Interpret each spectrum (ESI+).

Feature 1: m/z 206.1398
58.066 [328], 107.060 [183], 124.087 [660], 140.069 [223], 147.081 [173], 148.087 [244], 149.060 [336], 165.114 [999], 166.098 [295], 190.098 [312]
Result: Composition C10H16N5+; not identified further. Estimated probability 0.98. It comes off at 8.2 min.
Peak assignments: 58.066 = C3H8N+ loss of C7H8N4; 107.060 = C6H7N2+ loss of C4H9N3; 124.087 = C6H10N3+ loss of C4H6N2; 148.087 = C8H10N3+ loss of C2H6N2; 165.114 = C8H13N4+ loss of C2H3N

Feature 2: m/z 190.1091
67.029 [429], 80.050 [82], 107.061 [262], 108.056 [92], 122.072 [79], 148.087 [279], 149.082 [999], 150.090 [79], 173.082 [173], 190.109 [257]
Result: Composition C9H12N5+; not identified further. Estimated probability 0.99. It comes off at 8.2 min.
Peak assignments: 67.029 = C3H3N2+ loss of C6H9N3; 80.050 = C5H6N+ loss of C4H6N4; 107.061 = C6H7N2+ loss of C3H5N3; 108.056 = C5H6N3+ loss of C4H6N2; 122.072 = C6H8N3+ loss of C3H4N2; 148.087 = C8H10N3+ loss of CH2N2; 149.082 = C7H9N4+ loss of C2H3N; 173.082 = C9H9N4+ loss of NH3; 190.109 = precursor

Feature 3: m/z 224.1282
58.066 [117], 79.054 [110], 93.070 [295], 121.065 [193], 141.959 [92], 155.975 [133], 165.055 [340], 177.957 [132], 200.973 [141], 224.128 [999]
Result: Composition C12H18NO3+; not identified further. Estimated probability 1.00. It comes off at 9.1 min.
Peak assignments: 58.066 = C3H8N+ loss of C9H10O3; 79.054 = C6H7+ loss of C6H11NO3; 93.070 = C7H9+ loss of C5H9NO3; 121.065 = C8H9O+ loss of C4H9NO2; 165.055 = C9H9O3+ loss of C3H9N; 224.128 = precursor

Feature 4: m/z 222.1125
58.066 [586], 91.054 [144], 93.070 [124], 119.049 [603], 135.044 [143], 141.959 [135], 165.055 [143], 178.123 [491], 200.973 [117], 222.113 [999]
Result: Composition C12H16NO3+; not identified further. Estimated probability 1.00. It comes off at 9.1 min.
Peak assignments: 58.066 = C3H8N+ loss of C9H8O3; 91.054 = C7H7+ loss of C5H9NO3; 93.070 = C7H9+ loss of C5H7NO3; 119.049 = C8H7O+ loss of C4H9NO2; 135.044 = C8H7O2+ loss of C4H9NO; 165.055 = C9H9O3+ loss of C3H7N; 178.123 = C11H16NO+ loss of CO2; 222.113 = precursor

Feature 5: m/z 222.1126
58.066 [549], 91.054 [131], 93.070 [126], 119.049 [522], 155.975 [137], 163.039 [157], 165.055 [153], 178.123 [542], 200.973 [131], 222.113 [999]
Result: Composition C12H16NO3+; not identified further. Estimated probability 1.00. It comes off at 9.3 min.
Peak assignments: 58.066 = C3H8N+ loss of C9H8O3; 91.054 = C7H7+ loss of C5H9NO3; 93.070 = C7H9+ loss of C5H7NO3; 119.049 = C8H7O+ loss of C4H9NO2; 163.039 = C9H7O3+ loss of C3H9N; 165.055 = C9H9O3+ loss of C3H7N; 178.123 = C11H16NO+ loss of CO2; 222.113 = precursor

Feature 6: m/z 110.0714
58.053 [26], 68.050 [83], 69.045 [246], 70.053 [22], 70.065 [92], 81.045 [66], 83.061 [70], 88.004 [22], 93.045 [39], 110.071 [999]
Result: Composition C5H8N3+; not identified further. Estimated probability 1.00. It comes off at 8.2 min.
Peak assignments: 68.050 = C4H6N+ loss of CH2N2; 69.045 = C3H5N2+ loss of C2H3N; 70.065 = C4H8N+ loss of CN2; 81.045 = C4H5N2+ loss of CH3N; 83.061 = C4H7N2+ loss of HCN; 93.045 = C5H5N2+ loss of NH3; 110.071 = precursor

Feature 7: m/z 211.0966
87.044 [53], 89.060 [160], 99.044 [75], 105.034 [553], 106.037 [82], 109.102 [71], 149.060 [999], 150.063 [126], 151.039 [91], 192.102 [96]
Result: C11H15O4+; most likely C11H14O4 as [M+H]+. No structure assigned. Estimated probability 0.95. It comes off at 9.3 min.
Structure candidates for C11H14O4 [M+H]+, most likely first: 2-(2-Hydroxyethoxy)ethyl benzoate, O=C(OCCOCCO)c1ccccc1 0.57; not listed 0.43
Peak assignments: 87.044 = C4H7O2+ loss of C7H8O2; 89.060 = C4H9O2+ loss of C7H6O2; 99.044 = C5H7O2+ loss of C6H8O2; 105.034 = C7H5O+ loss of C4H10O3; 109.102 = C8H13+ loss of C3H2O4; 149.060 = C9H9O2+ loss of C2H6O2; 151.039 = C8H7O3+ loss of C3H8O

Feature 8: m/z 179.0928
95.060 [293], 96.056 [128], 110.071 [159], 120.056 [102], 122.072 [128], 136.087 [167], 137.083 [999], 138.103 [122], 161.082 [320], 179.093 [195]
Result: Composition C8H11N4O+; not identified further. Estimated probability 0.98. It comes off at 8.2 min.
Peak assignments: 95.060 = C5H7N2+ loss of C3H4N2O; 96.056 = C4H6N3+ loss of C4H5NO; 110.071 = C5H8N3+ loss of C3H3NO; 120.056 = C6H6N3+ loss of C2H5NO; 122.072 = C6H8N3+ loss of C2H3NO; 136.087 = C7H10N3+ loss of HNCO; 137.083 = C6H9N4+ loss of C2H2O; 161.082 = C8H9N4+ loss of H2O; 179.093 = precursor

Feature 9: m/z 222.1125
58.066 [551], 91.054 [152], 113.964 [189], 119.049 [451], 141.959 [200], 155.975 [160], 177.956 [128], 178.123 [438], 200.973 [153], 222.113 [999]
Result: Composition C12H16NO3+; not identified further. Estimated probability 1.00. It comes off at 8.9 min.
Peak assignments: 58.066 = C3H8N+ loss of C9H8O3; 91.054 = C7H7+ loss of C5H9NO3; 119.049 = C8H7O+ loss of C4H9NO2; 178.123 = C11H16NO+ loss of CO2; 222.113 = precursor

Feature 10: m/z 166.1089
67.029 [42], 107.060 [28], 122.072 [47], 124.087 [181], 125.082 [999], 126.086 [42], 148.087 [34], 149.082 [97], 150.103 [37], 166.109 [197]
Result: Composition C7H12N5+; not identified further. Estimated probability 1.00. It comes off at 8.2 min.
Peak assignments: 67.029 = C3H3N2+ loss of C4H9N3; 122.072 = C6H8N3+ loss of CH4N2; 124.087 = C6H10N3+ loss of CH2N2; 125.082 = C5H9N4+ loss of C2H3N; 149.082 = C7H9N4+ loss of NH3; 166.109 = precursor

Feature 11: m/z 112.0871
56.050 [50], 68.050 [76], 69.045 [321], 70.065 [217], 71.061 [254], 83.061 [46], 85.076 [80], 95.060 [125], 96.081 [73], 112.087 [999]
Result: Composition C5H10N3+; not identified further. Estimated probability 1.00. It comes off at 8.2 min.
Peak assignments: 56.050 = C3H6N+ loss of C2H4N2; 68.050 = C4H6N+ loss of CH4N2; 69.045 = C3H5N2+ loss of C2H5N; 70.065 = C4H8N+ loss of CH2N2; 71.061 = C3H7N2+ loss of C2H3N; 83.061 = C4H7N2+ loss of CH3N; 85.076 = C4H9N2+ loss of HCN; 95.060 = C5H7N2+ loss of NH3; 112.087 = precursor

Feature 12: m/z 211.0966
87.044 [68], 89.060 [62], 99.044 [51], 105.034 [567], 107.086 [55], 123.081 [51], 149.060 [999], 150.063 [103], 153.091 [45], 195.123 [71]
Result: C11H15O4+; most likely C11H14O4 as [M+H]+. No structure assigned. Estimated probability 0.96. It comes off at 9.0 min.
Structure candidates for C11H14O4 [M+H]+, most likely first: 2-(2-Hydroxyethoxy)ethyl benzoate, O=C(OCCOCCO)c1ccccc1 0.58; not listed 0.42
Peak assignments: 87.044 = C4H7O2+ loss of C7H8O2; 89.060 = C4H9O2+ loss of C7H6O2; 99.044 = C5H7O2+ loss of C6H8O2; 105.034 = C7H5O+ loss of C4H10O3; 107.086 = C8H11+ loss of C3H4O4; 123.081 = C8H11O+ loss of C3H4O3; 149.060 = C9H9O2+ loss of C2H6O2; 153.091 = C9H13O2+ loss of C2H2O2

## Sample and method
Organism: Homo sapiens
Mass spectrometer: Q Exactive
Study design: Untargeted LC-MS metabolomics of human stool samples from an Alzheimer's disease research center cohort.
This injection: material: stool
Data set: U19 Stanford ADRC Samples
